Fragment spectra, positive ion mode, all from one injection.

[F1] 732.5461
- [57.0342, 4] = C3H5O+
- [59.0499, 100] = C3H7O+
- [83.1180, 4]
- [101.0602, 3]
- [102.0434, 4]
- [115.0759, 5] = C6H11O2+
- [117.0725, 4]
- [117.0910, 25] = C6H13O2+
- [147.8381, 4]
- [175.1334, 4] = C9H19O3+
Best structure, with high confidence: PPG (12), CC(O)COC(C)COC(C)COC(C)COC(C)COC(C)COC(C)COC(C)COC(C)COC(C)COC(C)COC(C)CO (C36H74O13, [M+NH4]+). Likely class: Organooxygen compounds. Retention time: 12.0 min.
Candidates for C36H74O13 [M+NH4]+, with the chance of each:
  94% PPG (12), CC(O)COC(C)COC(C)COC(C)COC(C)COC(C)COC(C)COC(C)COC(C)COC(C)COC(C)COC(C)CO
  6% none of these

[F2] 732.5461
- [57.0343, 5] = C3H5O+
- [59.0499, 100] = C3H7O+
- [81.0705, 3]
- [96.9993, 3]
- [115.0758, 5] = C6H11O2+
- [117.0912, 31] = C6H13O2+
- [236.2865, 3]
- [387.1189, 3]
- [526.7501, 4]
- [617.4775, 3]
Best structure, with high confidence: PPG (12), CC(O)COC(C)COC(C)COC(C)COC(C)COC(C)COC(C)COC(C)COC(C)COC(C)COC(C)COC(C)CO (C36H74O13, [M+NH4]+). Likely class: Organooxygen compounds. Retention time: 12.7 min.
Candidates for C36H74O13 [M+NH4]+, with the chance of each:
  93% PPG (12), CC(O)COC(C)COC(C)COC(C)COC(C)COC(C)COC(C)COC(C)COC(C)COC(C)COC(C)COC(C)CO
  7% none of these

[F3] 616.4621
- [57.0342, 6] = C3H5O+
- [59.0499, 100] = C3H7O+
- [89.0604, 17] = C4H9O2+
- [101.0605, 4]
- [117.0911, 28] = C6H13O2+
- [133.0867, 8] = C6H13O3+
- [175.1329, 4] = C9H19O3+
- [467.2379, 4]
- [531.3528, 4]
[M+NH4]+ of C30H62O11: PPG (10), CC(O)COC(C)COC(C)COC(C)COC(C)COC(C)COC(C)COC(C)COC(C)COC(C)CO, or an isomer much like it. Retention time: 13.0 min.
Candidates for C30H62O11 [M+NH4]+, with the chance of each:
  34% PPG (10), CC(O)COC(C)COC(C)COC(C)COC(C)COC(C)COC(C)COC(C)COC(C)COC(C)CO
  66% none of these

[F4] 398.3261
- [60.0816, 16] = C3H10N+
- [69.0705, 5] = C5H9+
- [85.0289, 100] = C4H5O2+
- [111.1170, 3]
- [144.1017, 3]
- [219.2102, 2]
- [237.2211, 3]
- [339.2527, 5]
- [398.3262, 38] = C23H44NO4+ (precursor)
CAR 16:1, C23H43NO4, [M+H]+; acylcarnitine by its class-specific fragments. The chain is known only by its carbons and double bonds. Retention time: 13.6 min.

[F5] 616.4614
- [53.0797, 4]
- [57.0340, 5] = C3H5O+
- [59.0499, 100] = C3H7O+
- [71.0860, 6] = C5H11+
- [87.0444, 4] = C4H7O2+
- [89.0601, 24] = C4H9O2+
- [115.0759, 5] = C6H11O2+
- [117.0914, 29] = C6H13O2+
- [133.0859, 6] = C6H13O3+
- [235.7515, 4]
- [237.2870, 4]
- [543.9355, 4]
- [572.1505, 4]
[M+NH4]+ of C30H62O11: PPG (10), CC(O)COC(C)COC(C)COC(C)COC(C)COC(C)COC(C)COC(C)COC(C)COC(C)CO, or an isomer much like it. Likely class: Organooxygen compounds. Retention time: 13.7 min.
Candidates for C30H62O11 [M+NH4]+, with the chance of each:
  34% PPG (10), CC(O)COC(C)COC(C)COC(C)COC(C)COC(C)COC(C)COC(C)COC(C)COC(C)CO
  66% none of these

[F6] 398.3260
- [60.0815, 16] = C3H10N+
- [69.0704, 3]
- [85.0289, 100] = C4H5O2+
- [111.1170, 3]
- [144.1019, 3]
- [219.2105, 2]
- [237.2212, 3]
- [339.2527, 5] = C20H35O4+ (C3H9N lost)
- [398.3261, 41] = C23H44NO4+ (precursor)
CAR 16:1, C23H43NO4, [M+H]+; acylcarnitine by its class-specific fragments. The chain is known only by its carbons and double bonds. Retention time: 14.2 min.

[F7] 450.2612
- [55.0548, 2]
- [59.0499, 3]
- [62.0608, 20] = C2H8NO+
- [67.0549, 2]
- [81.0705, 5] = C6H9+
- [83.0861, 3]
- [95.0860, 5] = C7H11+
- [98.9841, 2]
- [104.9989, 2]
- [107.0863, 4]
- [109.1015, 3]
- [123.1175, 4]
- [135.1164, 5] = C10H15+
- [235.2067, 4] = C16H27O+
- [278.2486, 9] = C18H32NO+
- [309.2422, 100] = C19H33O3+
- [310.2456, 5]
- [344.0078, 3]
Level 3: LPE 16:2 | C21H40NO7P | [M+H]+. Double-bond position and branching are not determined. Retention time: 15.2 min.

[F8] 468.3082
- [60.0815, 2]
- [86.0969, 7] = C5H12N+
- [101.0600, 10] = C5H9O2+
- [104.1072, 76] = C5H14NO+
- [184.0732, 100] = C5H15NO4P+
- [185.0769, 2]
- [285.2422, 5] = C17H33O3+
- [450.2980, 6] = C22H45NO6P+ (H2O lost)
- [468.3082, 5] = C22H47NO7P+ (precursor)
Lipid: LPC 14:0 (C22H46NO7P, [M+H]+). Retention time: 16.2 min.

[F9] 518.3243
- [86.0970, 5] = C5H12N+
- [91.0578, 3]
- [104.1073, 5] = C5H14NO+
- [167.0549, 4]
- [184.0732, 100] = C5H15NO4P+
- [185.0772, 3]
- [299.0612, 11]
- [344.9756, 3]
Fragments are those of a lysophosphatidylcholine. Mass fits LPC 18:3, C26H48NO7P, as [M+H]+. Retention time: 16.4 min.

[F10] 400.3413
- [57.0707, 14] = C4H9+
- [60.0815, 16] = C3H10N+
- [69.0706, 11] = C5H9+
- [71.0862, 13] = C5H11+
- [81.0703, 10] = C6H9+
- [83.0860, 6] = C6H11+
- [85.0289, 100] = C4H5O2+
- [85.1017, 6] = C6H13+
- [86.0971, 6] = C5H12N+
- [104.1072, 19] = C5H14NO+
- [111.0444, 6] = C6H7O2+
- [127.0325, 8]
- [129.0546, 8] = C6H9O3+
- [168.0769, 12]
- [184.0734, 8]
- [201.0567, 6]
- [283.2632, 9] = C18H35O2+
- [321.1747, 12]
- [339.1872, 13]
- [341.2680, 9]
- [357.1407, 11]
- [400.3442, 44] = C23H46NO4+ (precursor)
[M+H]+ of CAR 16:0, C23H45NO4 (rule-based lipid annotation). Branching and the place of the chain on the backbone are not determined. Retention time: 18.4 min.

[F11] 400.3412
- [57.0707, 9] = C4H9+
- [60.0816, 13] = C3H10N+
- [69.0704, 13] = C5H9+
- [71.0861, 10] = C5H11+
- [81.0704, 5] = C6H9+
- [85.0289, 100] = C4H5O2+
- [85.1016, 7] = C6H13+
- [95.0859, 6] = C7H11+
- [101.0602, 6] = C5H9O2+
- [111.0443, 5] = C6H7O2+
- [111.1172, 6] = C8H15+
- [127.0325, 6]
- [168.0765, 11]
- [202.0654, 3]
- [221.9506, 6]
- [301.1263, 6]
- [303.1304, 3]
- [321.1762, 5]
- [339.1867, 6]
- [341.2678, 10]
- [357.1392, 7]
- [400.3431, 35] = C23H46NO4+ (precursor)
CAR 16:0, C23H45NO4, [M+H]+; acylcarnitine by its class-specific fragments. Retention time: 19.7 min.

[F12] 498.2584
- [59.0499, 6] = C3H7O+
- [89.0604, 3]
- [93.0705, 3]
- [101.0600, 4] = C5H9O2+
- [104.1072, 8] = C5H14NO+
- [120.9663, 12]
- [145.9981, 3]
- [164.0086, 3]
- [176.9928, 3]
- [184.0739, 4]
- [195.0027, 9] = C3H9NaO6P+
- [223.9618, 4]
- [274.9522, 5]
- [327.1316, 3]
- [335.2578, 12] = C19H36NaO3+
- [336.8038, 3]
- [357.2402, 9] = C21H34NaO3+
- [375.2493, 6]
- [436.1915, 3]
- [437.2056, 20]
- [455.2167, 100] = C21H37NaO7P+ (C2H5N lost)
- [456.2192, 13]
[M+Na]+ of LPE 18:3, C23H42NO7P. Retention time: 19.9 min.

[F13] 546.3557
- [57.0706, 3]
- [71.0862, 5] = C5H11+
- [85.1017, 2]
- [86.0967, 4] = C5H12N+
- [89.0601, 10]
- [95.0860, 2]
- [104.1073, 5] = C5H14NO+
- [133.0859, 7]
- [165.0915, 2]
- [184.0733, 100] = C5H15NO4P+
- [185.0772, 3]
- [247.2066, 3]
- [291.2318, 3]
Lipid: LPC 20:3 (C28H52NO7P, [M+H]+). Double-bond position and branching are not determined. Retention time: 20.3 min.

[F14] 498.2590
- [57.0707, 5] = C4H9+
- [59.0499, 13] = C3H7O+
- [81.0703, 4] = C6H9+
- [89.0602, 4] = C4H9O2+
- [95.0859, 2]
- [101.0600, 7] = C5H9O2+
- [117.0913, 2]
- [120.9663, 12]
- [164.0088, 4] = C2H8NNaO4P+
- [195.0030, 7] = C3H9NaO6P+
- [221.9648, 5]
- [274.9525, 12]
- [327.1292, 4]
- [335.2584, 12] = C21H35O3+
- [336.8019, 8]
- [357.2373, 7]
- [362.7817, 4]
- [375.2512, 6] = C21H36NaO4+
- [436.1924, 4]
- [437.2054, 18]
- [455.2168, 100] = C21H37NaO7P+ (C2H5N lost)
- [456.2187, 11]
[M+Na]+ of LPE 18:3, C23H42NO7P. Retention time: 20.4 min.

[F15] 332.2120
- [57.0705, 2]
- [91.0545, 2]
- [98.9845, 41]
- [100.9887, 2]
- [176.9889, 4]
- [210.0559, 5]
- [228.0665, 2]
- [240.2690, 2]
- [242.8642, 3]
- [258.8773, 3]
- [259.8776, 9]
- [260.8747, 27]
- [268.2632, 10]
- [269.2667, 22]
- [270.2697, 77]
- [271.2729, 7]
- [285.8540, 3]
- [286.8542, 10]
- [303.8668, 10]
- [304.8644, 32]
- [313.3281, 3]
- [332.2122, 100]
Not annotated. Retention time: 20.6 min.

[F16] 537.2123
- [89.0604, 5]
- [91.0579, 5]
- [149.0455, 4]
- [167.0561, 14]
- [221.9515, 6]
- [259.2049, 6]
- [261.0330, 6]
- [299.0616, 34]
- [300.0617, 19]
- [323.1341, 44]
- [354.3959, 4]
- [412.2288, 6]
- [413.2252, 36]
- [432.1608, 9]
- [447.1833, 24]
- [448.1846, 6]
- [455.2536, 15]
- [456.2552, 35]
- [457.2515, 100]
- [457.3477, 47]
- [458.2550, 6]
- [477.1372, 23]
Unknown. Retention time: 20.9 min.

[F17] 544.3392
- [59.0498, 4]
- [60.0816, 4] = C3H10N+
- [69.0704, 3]
- [86.0969, 25] = C5H12N+
- [101.0598, 3]
- [104.1073, 100] = C5H14NO+
- [105.1106, 3]
- [184.0733, 99] = C5H15NO4P+
- [262.9474, 3]
- [275.0007, 3]
- [361.1891, 5]
- [366.0836, 3]
- [367.0848, 3]
- [484.2527, 2]
- [526.3289, 5] = C28H49NO6P+ (H2O lost)
- [544.3355, 3] = C28H51NO7P+ (precursor)
[M+H]+ of LPC 20:4, C28H50NO7P (rule-based lipid annotation). Retention time: 22.3 min.

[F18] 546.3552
- [86.0970, 5] = C5H12N+
- [89.0603, 2]
- [104.1073, 14] = C5H14NO+
- [184.0733, 100] = C5H15NO4P+
- [185.0771, 3]
- [310.1759, 3]
[M+H]+ of LPC 20:3, C28H52NO7P (rule-based lipid annotation). Retention time: 22.5 min.

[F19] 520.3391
- [60.0816, 3]
- [86.0969, 9] = C5H12N+
- [104.1073, 73] = C5H14NO+
- [124.9999, 2]
- [184.0734, 100] = C5H15NO4P+
- [185.0768, 3]
- [309.1503, 3]
- [311.1891, 5]
- [327.1614, 4]
- [445.1243, 10]
- [502.3294, 5] = C26H49NO6P+ (H2O lost)
- [520.3329, 4]
lysophosphatidylcholine; LPC 18:2; C26H50NO7P; [M+H]+. Double-bond position and branching are not determined. Retention time: 22.9 min.

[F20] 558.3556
- [59.0500, 22] = C3H7O+
- [86.0970, 5] = C5H12N+
- [89.0602, 3]
- [104.1074, 3]
- [117.0913, 8] = C6H13O2+
- [184.0734, 100] = C5H15NO4P+
- [185.0771, 2]
Lipid: LPC 21:4 (C29H52NO7P, [M+H]+). Double-bond position and branching are not determined. Retention time: 23.4 min.

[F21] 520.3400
- [86.0970, 10] = C5H12N+
- [91.0578, 3]
- [104.1073, 70] = C5H14NO+
- [167.0555, 7]
- [184.0733, 100] = C5H15NO4P+
- [185.0771, 4]
- [299.0619, 9]
- [300.0611, 8]
- [301.0597, 3]
- [311.1895, 4]
- [345.9776, 3]
- [445.1234, 5]
- [502.3295, 5] = C26H49NO6P+ (H2O lost)
Level 3: LPC 18:2 | C26H50NO7P | [M+H]+. Retention time: 23.4 min.

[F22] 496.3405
- [57.0706, 3]
- [59.0499, 6] = C3H7O+
- [66.8916, 6]
- [71.0862, 3]
- [86.0970, 6] = C5H12N+
- [89.0603, 8]
- [99.0444, 4] = C5H7O2+
- [101.0604, 2]
- [104.1073, 41] = C5H14NO+
- [133.0860, 4]
- [184.0733, 100] = C5H15NO4P+
- [185.0766, 4]
- [313.2747, 3]
- [334.8069, 4]
- [435.1876, 4]
- [478.3287, 3]
Fragments are those of a lysophosphatidylcholine. Mass fits LPC 16:0, C24H50NO7P, as [M+H]+. The spectrum gives chain length, not branching or attachment site. Retention time: 23.5 min.

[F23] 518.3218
- [86.0969, 18] = C5H12N+
- [104.1073, 98] = C5H14NO+
- [105.1104, 2]
- [146.9817, 23] = C2H5NaO4P+
- [184.0732, 5]
- [223.9470, 2]
- [225.9460, 3]
- [299.0619, 3]
- [313.2733, 12]
- [415.2216, 2] = C19H37NaO6P+
- [459.2482, 100] = C21H41NaO7P+ (C3H9N lost)
- [460.2516, 11]
[M+Na]+ of LPC 16:0, C24H50NO7P; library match, given at the level the spectrum supports. Belongs to lysophosphatidylcholine. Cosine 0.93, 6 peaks. Retention time: 24.1 min.

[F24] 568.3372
- [86.0970, 21] = C5H12N+
- [104.1073, 95] = C5H14NO+
- [146.9818, 35] = C2H5NaO4P+
- [363.2892, 8]
- [385.2705, 4]
- [465.2365, 2]
- [509.2642, 100] = C25H43NaO7P+ (C3H9N lost)
- [510.2677, 11]
Likely formula C28H52NO7P ([M+Na]+, ion C28H52NNaO7P+). Likely class: Glycerophospholipids. Retention time: 24.4 min.

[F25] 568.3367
- [86.0969, 20] = C5H12N+
- [104.1073, 100] = C5H14NO+
- [146.9816, 31] = C2H5NaO4P+
- [363.2891, 8]
- [385.2703, 4]
- [465.2380, 3]
- [509.2638, 96] = C25H43NaO7P+ (C3H9N lost)
- [510.2672, 11]
Likely formula C28H52NO7P ([M+Na]+, ion C28H52NNaO7P+). Likely class: Glycerophospholipids. Retention time: 24.9 min.

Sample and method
Organism: Bathymodiolus puteoserpentis
MS platform: Q Exactive
Preparation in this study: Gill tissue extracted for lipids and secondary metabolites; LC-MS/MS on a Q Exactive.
Material: gill tissue
Title: Bathymodiolus comp
